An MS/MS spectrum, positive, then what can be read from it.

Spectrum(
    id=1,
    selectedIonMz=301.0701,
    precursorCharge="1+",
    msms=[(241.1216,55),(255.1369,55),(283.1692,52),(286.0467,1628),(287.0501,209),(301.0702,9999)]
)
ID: Composition C16H13O6+; not identified further. Confidence 1.00. It comes off at 6.5 min.
Fragment ions: 286.0467 C15H10O6+•; 301.0702 C16H13O6+ (precursor)

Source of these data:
Source given for the study: environmental samples
MS platform: LTQ Orbitrap Elite
Method: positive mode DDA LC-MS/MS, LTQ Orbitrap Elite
Setting: coastal pier, diel sampling
Extract: PPL solid-phase extraction
Material: seawater dissolved organic matter
Data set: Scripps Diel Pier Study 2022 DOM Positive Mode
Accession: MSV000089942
